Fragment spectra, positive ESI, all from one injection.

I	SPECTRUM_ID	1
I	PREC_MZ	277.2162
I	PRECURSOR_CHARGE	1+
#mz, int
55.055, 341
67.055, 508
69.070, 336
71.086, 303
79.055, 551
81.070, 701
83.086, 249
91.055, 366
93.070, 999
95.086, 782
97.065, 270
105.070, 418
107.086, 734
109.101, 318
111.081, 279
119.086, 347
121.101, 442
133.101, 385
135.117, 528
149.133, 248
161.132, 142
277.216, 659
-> Lipid FA 18:3;O (C18H30O3, [M+H-H2O]+), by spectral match. RT = 3.6 min.
Annotated peaks: 277.216 = C18H29O2+ (precursor); 161.132 = C12H17+; 149.133 = C11H17+; 119.086 = C9H11+; 111.081 = C7H11O+; 109.101 = C8H13+; 107.086 = C8H11+; 105.070 = C8H9+; 97.065 = C6H9O+; 95.086 = C7H11+; 93.070 = C7H9+; 91.055 = C7H7+; 83.086 = C6H11+; 81.070 = C6H9+; 79.055 = C6H7+; 71.086 = C5H11+; 69.070 = C5H9+; 67.055 = C5H7+; 55.055 = C4H7+

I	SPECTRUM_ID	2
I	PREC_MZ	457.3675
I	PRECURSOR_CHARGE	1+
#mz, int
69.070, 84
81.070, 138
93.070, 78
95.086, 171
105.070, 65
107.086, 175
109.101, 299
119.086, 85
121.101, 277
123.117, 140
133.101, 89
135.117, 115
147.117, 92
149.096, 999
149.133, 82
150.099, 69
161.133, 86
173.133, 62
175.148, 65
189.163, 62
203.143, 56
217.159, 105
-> C30H48O3, [M+H]+: Oleanolic acid or an isomer (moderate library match). CC1(C)CCC2(C(=O)O)CCC3(C)C(=CCC4C5(C)CCC(O)C(C)(C)C5CCC43C)C2C1. RT = 6.1 min.
Annotated peaks: 217.159 = C15H21O+; 189.163 = C14H21+; 175.148 = C13H19+; 173.133 = C13H17+; 161.133 = C12H17+; 149.133 = C11H17+; 149.096 = C10H13O+; 147.117 = C11H15+; 123.117 = C9H15+; 119.086 = C9H11+; 109.101 = C8H13+; 107.086 = C8H11+; 105.070 = C8H9+; 95.086 = C7H11+; 93.070 = C7H9+; 81.070 = C6H9+; 69.070 = C5H9+

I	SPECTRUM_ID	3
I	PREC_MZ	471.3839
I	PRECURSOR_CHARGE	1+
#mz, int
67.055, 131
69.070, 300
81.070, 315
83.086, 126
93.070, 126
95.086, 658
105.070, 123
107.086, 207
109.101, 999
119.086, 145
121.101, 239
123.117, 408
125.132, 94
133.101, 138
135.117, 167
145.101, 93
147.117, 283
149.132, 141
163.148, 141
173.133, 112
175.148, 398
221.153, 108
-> Tentative: Eburicoic acid (C31H50O3, [M+H]+), C=C(CCC(C(=O)O)C1CCC2(C)C3=C(CCC12C)C1(C)CCC(O)C(C)(C)C1CC3)C(C)C, or a close isomer. RT = 6.3 min.
Annotated peaks: 175.148 = C13H19+; 173.133 = C13H17+; 147.117 = C11H15+; 145.101 = C11H13+; 123.117 = C9H15+; 119.086 = C9H11+; 109.101 = C8H13+; 107.086 = C8H11+; 105.070 = C8H9+; 95.086 = C7H11+; 93.070 = C7H9+; 83.086 = C6H11+; 81.070 = C6H9+; 69.070 = C5H9+; 67.055 = C5H7+

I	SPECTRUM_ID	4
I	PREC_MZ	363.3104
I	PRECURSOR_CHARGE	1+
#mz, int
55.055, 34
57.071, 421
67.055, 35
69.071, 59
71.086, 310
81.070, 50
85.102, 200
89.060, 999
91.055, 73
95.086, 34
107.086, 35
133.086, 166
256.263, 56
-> [M+H]+ of C20H42O5. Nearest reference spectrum 3,6,9,12-Tetraoxatetracosan-1-ol, CCCCCCCCCCCCOCCOCCOCCOCCO; the fit is partial, so an isomer is as likely. Branching and double-bond position are not determined by this spectrum. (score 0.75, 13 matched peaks). RT = 6.8 min.
Annotated peaks: 85.102 = C6H13+; 71.086 = C5H11+; 69.071 = C5H9+; 57.071 = C4H9+; 55.055 = C4H7+

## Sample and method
Source: Euphorbiaceae
MS platform: Q-Exactive Plus
Preparation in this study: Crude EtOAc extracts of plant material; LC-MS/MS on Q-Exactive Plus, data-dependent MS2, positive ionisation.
Run details: method: Q-Exactive Plus, ddMS2, positive mode; setting: New Caledonia; extract: ethyl acetate; material: plant crude extract
Study: New Caledonian Euphorbiaceae part2
